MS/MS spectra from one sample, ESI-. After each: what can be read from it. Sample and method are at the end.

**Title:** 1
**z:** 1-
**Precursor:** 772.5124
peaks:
(155.9611, 14)
(209.1199, 11)
(241.2175, 18) C15H29O2-
(249.1862, 100) C16H25O2-
(251.2027, 25)
(283.2642, 14) C18H35O2-
(358.0179, 12)
(504.9243, 11)
(698.4764, 28) C38H69NO8P- (loss of C3H6O2)
(728.7706, 11)
Head-group and chain ions give phosphatidylcholine: PC 15:0_16:3, C39H72NO8P, [M+CH3COO]-. Double-bond positions are not determined. Elutes at 417 s. Energy setting: 30.

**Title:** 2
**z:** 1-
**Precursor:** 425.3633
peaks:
(59.0139, 100) C2H3O2-
(365.3429, 17) C24H45O2- (loss of C2H4O2)
(383.3531, 76) C24H47O3- (loss of C2H2O)
(425.3640, 53) precursor
Composition C26H49O4-; not identified further. Class: Fatty Acyls. Estimated probability 1.00. Elutes at 436 s. Energy setting: 30.

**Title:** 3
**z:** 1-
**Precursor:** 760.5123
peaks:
(199.1716, 23)
(225.1871, 45)
(253.2164, 99) C16H29O2-
(269.2493, 36) C17H33O2-
(279.1986, 12) C20H25N-•
(279.2320, 72) C18H31O2-
(293.2119, 100) C18H29O3-
(294.2160, 14)
(311.2238, 28)
(470.0895, 13)
(686.4777, 23) C37H69NO8P- (loss of C3H6O2)
PC 30:2, C38H72NO8P, [M+CH3COO]-; phosphatidylcholine by its class-specific fragments. Elutes at 425 s. Energy setting: 30.

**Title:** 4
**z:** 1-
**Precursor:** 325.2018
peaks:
(127.1662, 67)
(281.2128, 100) C17H29O3- (loss of CO2)
Composition C18H29O5-; not identified further. This ion alone may not settle the call. Estimated probability 0.93. Elutes at 451 s. Energy setting: 30.

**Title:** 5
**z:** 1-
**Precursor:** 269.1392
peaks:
(59.0138, 100) C2H3O2-
(72.9934, 100) C2HO3- (loss of C12H20O2)
(143.0714, 85) C7H11O3- (loss of C7H10O2)
(146.8138, 84)
(269.1393, 88) precursor
Composition C14H21O5-; not identified further. Estimated probability 0.90. Elutes at 417 s. Energy setting: 30.

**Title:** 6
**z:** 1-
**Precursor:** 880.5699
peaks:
(115.0400, 32) C5H7O3-
(157.8043, 21)
(281.2487, 100) C18H33O2-
(299.1972, 24)
(317.2150, 34) C23H27N-•
(506.3189, 25)
(525.3020, 22)
(533.4732, 21) C38H61O-
(660.6484, 28)
(806.5317, 77) C45H77NO9P- (loss of C3H6O2)
C48H83NO11P-; most likely C46H80NO9P as [M+CH3COO]-. No structure assigned. Class: Glycerophospholipids. Estimated probability 0.97. Elutes at 408 s. Energy setting: 30.

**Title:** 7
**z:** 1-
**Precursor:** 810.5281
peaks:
(168.0430, 17) C4H11NO4P-
(224.0692, 8) C7H15NO5P-
(249.1852, 37) C16H25O2-
(251.2017, 29) C16H27O2-
(253.2170, 100) C16H29O2-
(257.2279, 22) C19H29-
(275.2013, 68) C18H27O2-
(276.2029, 5)
(277.2160, 36)
(279.2339, 22)
(301.2172, 90) C20H29O2-
(302.2219, 7)
(418.3586, 5)
(478.2970, 6)
(526.2847, 5)
(529.4427, 4)
(736.4955, 31)
(737.4924, 6)
Fragments are those of a phosphatidylcholine. Mass fits PC 34:5, C42H74NO8P, as [M+CH3COO]-. Elutes at 415 s. Energy setting: 30.

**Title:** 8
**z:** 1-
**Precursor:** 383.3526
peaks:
(59.0136, 1) C2H3O2-
(200.7913, 1)
(208.0927, 1)
(337.3470, 10) C23H45O- (loss of CH2O2)
(383.3532, 100) precursor
Composition C24H47O3-; not identified further. Class: Fatty Acyls. Estimated probability 0.98. Elutes at 432 s. Energy setting: 30.

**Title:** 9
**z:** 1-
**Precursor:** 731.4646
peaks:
(93.1244, 3)
(110.9854, 7) CH4O4P-
(167.0121, 5) C4H8O5P-
(257.2285, 9)
(277.2181, 3)
(279.2330, 100) C18H31O2-
(280.1960, 2)
(280.2361, 6)
(301.2170, 42) C20H29O2-
(724.3564, 3)
(731.4664, 4) precursor
C42H68O8P-; most likely C42H69O8P as [M-H]-. No structure assigned. Estimated probability 0.99. Elutes at 429 s. Energy setting: 30.
Chance of each structure for C42H69O8P [M-H]-: 0.46 CCC=CCC=CCC=CCC=CCC=CCCCC(=O)OC(COC(=O)CCCCCCCC=CCC=CCCCCC)COP(=O)(O)OC | 0.06 CCC=CCC=CCC=CCC=CCC=CCCCC(=O)OCC(COP(=O)(O)OC)OC(=O)CCCCCCCC=CCC=CCCCCC (in silico) | 0.48 not listed

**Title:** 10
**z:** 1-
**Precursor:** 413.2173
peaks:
(59.0139, 100) C2H3O2-
(87.0086, 32) C3H3O3-
(226.2248, 27)
(358.2583, 32)
Composition C21H33O8-; not identified further. This ion alone may not settle the call. Estimated probability 0.94. Elutes at 408 s. Energy setting: 30.

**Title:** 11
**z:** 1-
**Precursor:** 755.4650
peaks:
(110.9854, 12) CH4O4P-
(167.0124, 8) C4H8O5P-
(192.1828, 5)
(235.9206, 4)
(257.2281, 16) C19H29-
(259.2428, 12) C19H31-
(281.2478, 5) C18H33O2-
(293.2141, 9)
(294.2147, 7)
(301.2168, 63) C20H29O2-
(302.2208, 6)
(303.2322, 100) C20H31O2-
(304.2374, 9)
(514.2341, 5)
(600.8801, 5)
C44H68O8P-; most likely C44H69O8P as [M-H]-. No structure assigned. Class: Glycerophospholipids. Estimated probability 0.99. Elutes at 412 s. Energy setting: 30.
Chance of each structure for C44H69O8P [M-H]-: 0.15 CCC=CCC=CCC=CCC=CCC=CCCCC(=O)OC(COC(=O)CCCC=CCC=CCC=CCC=CCCCCC)COP(=O)(O)OC (in silico) | 0.85 not listed

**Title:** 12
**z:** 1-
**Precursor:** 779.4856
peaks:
(152.9957, 14) C3H6O5P-
(197.9288, 9)
(257.2274, 15) C19H29-
(267.2331, 80) C17H31O2-
(301.2175, 100) C20H29O2-
(346.7929, 10)
(779.4871, 39) precursor
[M-H]- of PG 17:1_20:5, C43H73O10P (rule-based lipid annotation). Double-bond positions are not determined. Elutes at 438 s. Energy setting: 30.

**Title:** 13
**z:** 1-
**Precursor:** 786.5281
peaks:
(224.0698, 10) C7H15NO5P-
(225.1869, 53)
(251.2018, 59) C16H27O2-
(253.2161, 61)
(257.2282, 15) C19H29-
(277.2157, 46)
(279.2327, 100) C18H31O2-
(293.2137, 30)
(301.2168, 70) C20H29O2-
(454.9349, 10)
(496.6759, 10)
(546.0252, 10)
(712.4940, 54) C39H71NO8P- (loss of C3H6O2)
(723.8378, 10)
C42H77NO10P-; most likely C40H74NO8P as [M+CH3COO]-. No structure assigned. Class: Glycerophospholipids. Estimated probability 0.94. Elutes at 443 s. Energy setting: 30.

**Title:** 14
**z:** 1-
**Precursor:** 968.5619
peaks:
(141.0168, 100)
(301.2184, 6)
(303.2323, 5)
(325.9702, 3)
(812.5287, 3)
Unknown. Elutes at 438 s. Energy setting: 30.

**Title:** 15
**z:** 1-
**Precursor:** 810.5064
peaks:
(168.0439, 14) C4H11NO4P-
(224.0714, 8) C14H10NO2-
(249.1862, 22) C16H25O2-
(251.2017, 22) C16H27O2-
(253.2176, 45) C16H29O2-
(257.2269, 22) C19H29-
(275.2013, 25) C18H27O2-
(277.2167, 31) C18H29O2-
(279.2317, 22)
(301.2171, 100) C20H29O2-
(301.2606, 4)
(302.2211, 7)
(526.2950, 8) C27H45NO7P-
(736.4985, 22)
(810.5150, 4) precursor
C47H73NO8P-; most likely C47H74NO8P as [M-H]-. No structure assigned. Class: Glycerophospholipids. Estimated probability 0.97. Elutes at 414 s. Energy setting: 30.
Chance of each structure for C47H74NO8P [M-H]-: 0.30 CCC=CCC=CCC=CCC=CCC=CCCCC(=O)OCC(COP(=O)(O)OCCN(C)C)OC(=O)CCCC=CCC=CCC=CCC=CCC=CCC | 0.05 CCC=CCC=CCC=CCC=CCC=CCC=CCCC(=O)OC(COC(=O)CCCCC=CCC=CCC=CCC=CCC)COP(=O)(O)OCCN(C)C | 0.04 CCC=CCC=CCC=CCC=CCC=CCC=CCCC(=O)OCC(COP(=O)(O)OCCN(C)C)OC(=O)CCCCC=CCC=CCC=CCC=CCC | 0.61 not listed

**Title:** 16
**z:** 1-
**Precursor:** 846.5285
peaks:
(145.0759, 10)
(224.0709, 11) C14H10NO2-
(257.2283, 16) C19H29-
(277.2175, 100) C18H29O2-
(293.7191, 9)
(301.2174, 90) C20H29O2-
(443.0706, 9)
(462.1382, 10)
(603.3223, 10)
(786.5117, 26)
[M+HCOO]- of PC 18:3_20:5, C46H76NO8P (rule-based lipid annotation). Double-bond positions are not determined. Elutes at 422 s. Energy setting: 30.

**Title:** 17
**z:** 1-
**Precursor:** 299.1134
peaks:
(59.0140, 100) C2H3O2-
(87.0088, 65) C3H3O3-
(211.9654, 27)
(217.0032, 54)
Composition C14H19O7-; not identified further. Estimated probability 0.90. Elutes at 428 s. Energy setting: 30.

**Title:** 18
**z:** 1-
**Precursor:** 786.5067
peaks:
(162.1031, 6)
(168.0441, 8)
(224.0704, 7)
(225.1862, 44) C14H25O2-
(227.2042, 9)
(251.2016, 54) C16H27O2-
(253.2171, 52) C16H29O2-
(257.2274, 13) C19H29-
(277.2181, 26) C18H29O2-
(279.2324, 100) C18H31O2-
(281.9854, 7)
(293.2128, 24) C18H29O3-
(295.2624, 8)
(301.2173, 36) C20H29O2-
(694.3307, 6)
(712.4940, 48)
C45H73NO8P-; most likely C45H74NO8P as [M-H]-. No structure assigned. Class: Glycerophospholipids. Estimated probability 0.98. Elutes at 444 s. Energy setting: 30.
Chance of each structure for C45H74NO8P [M-H]-: 0.21 CCC=CCC=CCC=CCC=CCC=CCCCC(=O)OC(COC(=O)CCCCCCCC=CCC=CCC=CCC)COP(=O)(O)OCCN(C)C | 0.14 CCC=CCC=CCC=CCC=CCC=CCCCC(=O)OCC(COP(=O)(O)OCCN(C)C)OC(=O)CCCCCCCC=CCC=CCC=CCC | 0.65 not listed

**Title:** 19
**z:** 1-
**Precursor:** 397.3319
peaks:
(59.0139, 24) C2H3O2-
(83.0503, 100) C5H7O-
(87.0090, 35) C3H3O3-
(376.1398, 30)
(397.3343, 74) precursor
Composition C24H45O4-; not identified further. Class: Fatty Acyls. Estimated probability 0.99. Elutes at 435 s. Energy setting: 30.

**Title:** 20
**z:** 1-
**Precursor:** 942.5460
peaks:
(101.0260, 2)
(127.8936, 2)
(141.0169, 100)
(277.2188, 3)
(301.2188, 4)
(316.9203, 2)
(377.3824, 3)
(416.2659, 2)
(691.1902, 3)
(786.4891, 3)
No annotation. Elutes at 420 s. Energy setting: 30.

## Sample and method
Instrument: Thermo Orbitrap ID-X Tribrid
Run type: pooled QC
Method: negative mode lipidomics, C18
Sample: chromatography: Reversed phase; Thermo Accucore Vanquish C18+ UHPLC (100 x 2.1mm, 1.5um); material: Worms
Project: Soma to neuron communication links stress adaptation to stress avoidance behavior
